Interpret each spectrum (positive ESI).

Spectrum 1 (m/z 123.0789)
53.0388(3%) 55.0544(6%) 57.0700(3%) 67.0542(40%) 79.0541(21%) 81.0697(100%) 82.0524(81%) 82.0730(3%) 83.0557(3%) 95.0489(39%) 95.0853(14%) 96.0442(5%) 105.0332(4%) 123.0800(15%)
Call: The ion is C8H11O+. Confidence 0.92. Eluted at 0.2 min.
Assigned peaks: 55.0544 = C4H7+ (loss of C4H4O); 67.0542 = C5H7+ (loss of C3H4O); 79.0541 = C6H7+ (loss of C2H4O); 81.0697 = C6H9+ (loss of C2H2O); 95.0489 = C6H7O+ (loss of C2H4); 95.0853 = C7H11+ (loss of CO); 123.0800 = C8H11O+ (precursor)

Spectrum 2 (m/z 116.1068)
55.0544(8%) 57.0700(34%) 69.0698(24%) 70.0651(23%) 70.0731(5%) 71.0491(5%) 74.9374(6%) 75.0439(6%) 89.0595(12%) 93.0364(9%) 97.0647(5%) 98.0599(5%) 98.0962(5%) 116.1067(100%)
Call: The ion is C6H14NO+. Confidence 1.00. Eluted at 0.2 min.
Assigned peaks: 55.0544 = C4H7+ (loss of C2H7NO); 57.0700 = C4H9+ (loss of C2H5NO); 69.0698 = C5H9+ (loss of CH5NO); 70.0651 = C4H8N+ (loss of C2H6O); 71.0491 = C4H7O+ (loss of C2H7N); 98.0962 = C6H12N+ (loss of H2O); 116.1067 = C6H14NO+ (precursor)

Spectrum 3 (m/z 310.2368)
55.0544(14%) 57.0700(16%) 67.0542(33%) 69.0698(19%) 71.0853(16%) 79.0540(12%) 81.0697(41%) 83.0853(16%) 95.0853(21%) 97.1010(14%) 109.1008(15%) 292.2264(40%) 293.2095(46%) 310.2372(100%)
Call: The ion is C18H32NO3+. Confidence 1.00. Eluted at 0.2 min.
Assigned peaks: 55.0544 = C4H7+; 57.0700 = C4H9+; 67.0542 = C5H7+; 69.0698 = C5H9+; 71.0853 = C5H11+; 79.0540 = C6H7+; 81.0697 = C6H9+; 83.0853 = C6H11+; 95.0853 = C7H11+; 97.1010 = C7H13+; 109.1008 = C8H13+; 292.2264 = C18H30NO2+ (loss of H2O); 293.2095 = C18H29O3+ (loss of NH3); 310.2372 = C18H32NO3+ (precursor)

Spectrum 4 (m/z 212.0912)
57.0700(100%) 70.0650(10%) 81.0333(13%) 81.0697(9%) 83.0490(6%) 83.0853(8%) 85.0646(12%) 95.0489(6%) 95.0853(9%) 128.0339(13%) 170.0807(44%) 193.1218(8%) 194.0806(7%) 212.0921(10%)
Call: The ion is C10H14NO4+. Confidence 0.99. Eluted at 0.2 min.
Assigned peaks: 57.0700 = C4H9+ (loss of C6H5NO4); 70.0650 = C4H8N+ (loss of C6H6O4); 81.0333 = C5H5O+ (loss of C5H9NO3); 81.0697 = C6H9+ (loss of C4H5NO4); 83.0490 = C5H7O+ (loss of C5H7NO3); 83.0853 = C6H11+ (loss of C4H3NO4); 85.0646 = C5H9O+ (loss of C5H5NO3); 95.0489 = C6H7O+ (loss of C4H7NO3); 95.0853 = C7H11+ (loss of C3H3NO4); 128.0339 = C5H6NO3+ (loss of C5H8O); 170.0807 = C8H12NO3+ (loss of C2H2O); 194.0806 = C10H12NO3+ (loss of H2O); 212.0921 = C10H14NO4+ (precursor)

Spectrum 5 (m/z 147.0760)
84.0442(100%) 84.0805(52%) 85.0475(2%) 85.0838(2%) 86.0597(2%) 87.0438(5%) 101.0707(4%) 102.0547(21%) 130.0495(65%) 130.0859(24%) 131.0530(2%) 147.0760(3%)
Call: C5H10N2O3, seen as [M+H]+. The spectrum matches Glutamine, N=C(O)CCC(N)C(=O)O (MSI level 2). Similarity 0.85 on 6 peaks. Eluted at 0.3 min.
Assigned peaks: 84.0442 = C4H6NO+ (loss of CH5NO2); 101.0707 = C4H9N2O+ (loss of CH2O2); 102.0547 = C4H8NO2+ (loss of CH3NO); 130.0495 = C5H8NO3+ (loss of NH3); 147.0760 = C5H11N2O3+ (precursor)

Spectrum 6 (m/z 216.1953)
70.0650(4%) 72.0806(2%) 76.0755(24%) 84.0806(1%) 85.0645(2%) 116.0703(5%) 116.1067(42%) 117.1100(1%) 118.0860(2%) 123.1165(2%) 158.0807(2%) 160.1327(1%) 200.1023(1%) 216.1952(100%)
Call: Ion C12H26NO2+, likely [M+H]+ of C12H25NO2; structure open. Confidence 0.98. Eluted at 0.3 min.
Structure candidates for C12H25NO2 [M+H]+, most likely first: 11% 1-(2-hydroxypropyl)-2,2,6,6-tetramethylpiperidin-4-ol, CC(O)CN1C(C)(C)CC(O)CC1(C)C; 8% 1-(3-hydroxypropyl)-2,2,6,6-tetramethylpiperidin-4-ol, CC1(C)CC(O)CC(C)(C)N1CCCO (in silico); 81% other
Assigned peaks: 70.0650 = C4H8N+ (loss of C8H18O2); 72.0806 = C4H10N+ (loss of C8H16O2); 76.0755 = C3H10NO+ (loss of C9H16O); 85.0645 = C5H9O+ (loss of C7H17NO); 116.0703 = C5H10NO2+ (loss of C7H16); 116.1067 = C6H14NO+ (loss of C6H12O); 118.0860 = C5H12NO2+ (loss of C7H14); 123.1165 = C9H15+ (loss of C3H11NO2); 216.1952 = C12H26NO2+ (precursor)

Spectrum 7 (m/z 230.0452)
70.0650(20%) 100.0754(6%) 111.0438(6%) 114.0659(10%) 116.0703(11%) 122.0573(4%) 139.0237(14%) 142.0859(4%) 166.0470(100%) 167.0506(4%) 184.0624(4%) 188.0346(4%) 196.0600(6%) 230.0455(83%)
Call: Ion C7H13NNaO4S+, likely [M+Na]+ of C7H13NO4S; structure open. Confidence 0.96. Eluted at 0.3 min.
Structure candidates for C7H13NO4S [M+Na]+, most likely first: 29% N-Acetylmethionine sulfoxide, CC(=O)NC(CCS(C)=O)C(=O)O; 71% other
Assigned peaks: 70.0650 = C4H8N+ (loss of C3H5NaO4S); 100.0754 = C5H10NO+ (loss of C2H3NaO3S); 111.0438 = C6H7O2+ (loss of CH6NNaO2S); 116.0703 = C5H10NO2+ (loss of C2H3NaO2S); 122.0573 = C5H9NNaO+ (loss of C2H4O3S); 142.0859 = C7H12NO2+ (loss of HNaO2S); 166.0470 = C6H9NNaO3+ (loss of CH4OS); 188.0346 = C5H11NNaO3S+ (loss of C2H2O); 230.0455 = C7H13NNaO4S+ (precursor)

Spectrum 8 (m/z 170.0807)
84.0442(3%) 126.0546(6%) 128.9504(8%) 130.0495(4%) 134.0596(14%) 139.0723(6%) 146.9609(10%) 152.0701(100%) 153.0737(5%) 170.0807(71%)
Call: Ion C8H12NO3+, likely [M+H]+ of C8H11NO3; structure open. Confidence 0.98. Eluted at 0.3 min.
Structure candidates for C8H11NO3 [M+H]+, most likely first: 17% Norepinephrine, NCC(O)c1ccc(O)c(O)c1; 9% pyridoxine, Cc1ncc(CO)c(CO)c1O; 74% other
Assigned peaks: 126.0546 = C6H8NO2+ (loss of C2H4O); 130.0495 = C5H8NO3+ (loss of C3H4); 134.0596 = C8H8NO+ (loss of 2 H2O); 152.0701 = C8H10NO2+ (loss of H2O); 170.0807 = C8H12NO3+ (precursor)

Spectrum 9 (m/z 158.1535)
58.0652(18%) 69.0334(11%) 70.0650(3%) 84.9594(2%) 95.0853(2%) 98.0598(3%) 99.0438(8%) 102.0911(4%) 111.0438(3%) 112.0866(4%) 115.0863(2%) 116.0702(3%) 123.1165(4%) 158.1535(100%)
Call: The ion is C9H20NO+. Confidence 0.99. Eluted at 0.4 min.
Assigned peaks: 58.0652 = C3H8N+ (loss of C6H12O); 69.0334 = C4H5O+ (loss of C5H15N); 70.0650 = C4H8N+ (loss of C5H12O); 95.0853 = C7H11+ (loss of C2H9NO); 102.0911 = C5H12NO+ (loss of C4H8); 123.1165 = C9H15+ (loss of H2O + NH3); 158.1535 = C9H20NO+ (precursor)

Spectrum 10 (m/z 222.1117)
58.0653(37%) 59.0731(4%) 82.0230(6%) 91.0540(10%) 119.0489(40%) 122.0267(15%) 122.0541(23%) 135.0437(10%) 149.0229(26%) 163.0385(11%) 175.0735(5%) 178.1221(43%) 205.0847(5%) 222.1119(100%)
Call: The ion is C12H16NO3+. Confidence 1.00. Eluted at 0.4 min.
Assigned peaks: 91.0540 = C7H7+ (loss of C5H9NO3); 119.0489 = C8H7O+ (loss of C4H9NO2); 135.0437 = C8H7O2+ (loss of C4H9NO); 149.0229 = C8H5O3+ (loss of C4H11N); 163.0385 = C9H7O3+ (loss of C3H9N); 178.1221 = C11H16NO+ (loss of CO2); 205.0847 = C12H13O3+ (loss of NH3); 222.1119 = C12H16NO3+ (precursor)

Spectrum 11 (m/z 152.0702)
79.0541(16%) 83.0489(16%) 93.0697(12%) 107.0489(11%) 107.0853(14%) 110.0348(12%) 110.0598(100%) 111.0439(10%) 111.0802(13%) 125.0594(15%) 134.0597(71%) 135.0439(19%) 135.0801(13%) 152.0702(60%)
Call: The ion is C8H10NO2+. Confidence 1.00. Eluted at 0.4 min.
Assigned peaks: 79.0541 = C6H7+ (loss of C2H3NO2); 83.0489 = C5H7O+ (loss of C3H3NO); 93.0697 = C7H9+ (loss of CHNO2); 107.0489 = C7H7O+ (loss of CH3NO); 110.0598 = C6H8NO+ (loss of C2H2O); 111.0439 = C6H7O2+ (loss of C2H3N); 125.0594 = C7H9O2+ (loss of HCN); 134.0597 = C8H8NO+ (loss of H2O); 135.0439 = C8H7O2+ (loss of NH3); 152.0702 = C8H10NO2+ (precursor)

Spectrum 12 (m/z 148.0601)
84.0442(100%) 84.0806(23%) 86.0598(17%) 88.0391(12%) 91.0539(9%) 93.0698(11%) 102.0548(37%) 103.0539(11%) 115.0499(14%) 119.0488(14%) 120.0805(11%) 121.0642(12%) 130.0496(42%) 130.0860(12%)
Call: glutamic acid, NC(CCC(=O)O)C(=O)O; C5H9NO4, [M+H]+. No standard was run. Likely class: Carboxylic acids and derivatives. Confidence 0.91. Eluted at 0.4 min.
Structure candidates for C5H9NO4 [M+H]+, most likely first: 91% glutamic acid, NC(CCC(=O)O)C(=O)O; 9% other
Assigned peaks: 84.0442 = C4H6NO+ (loss of CH2O2 + H2O); 86.0598 = C4H8NO+ (loss of CH2O3); 88.0391 = C3H6NO2+ (loss of C2H4O2); 102.0548 = C4H8NO2+ (loss of CH2O2); 130.0496 = C5H8NO3+ (loss of H2O)

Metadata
Sample origin: Alternaria
Acquired on: Q Exactive
Preparation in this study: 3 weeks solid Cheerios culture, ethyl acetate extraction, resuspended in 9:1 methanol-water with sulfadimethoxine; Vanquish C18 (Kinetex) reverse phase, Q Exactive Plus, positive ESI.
Extract: ethyl acetate
Time: 3 weeks
Material: fungal culture extract
Method: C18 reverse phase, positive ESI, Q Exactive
Project: Chemical and Genetic Fungal Diversity
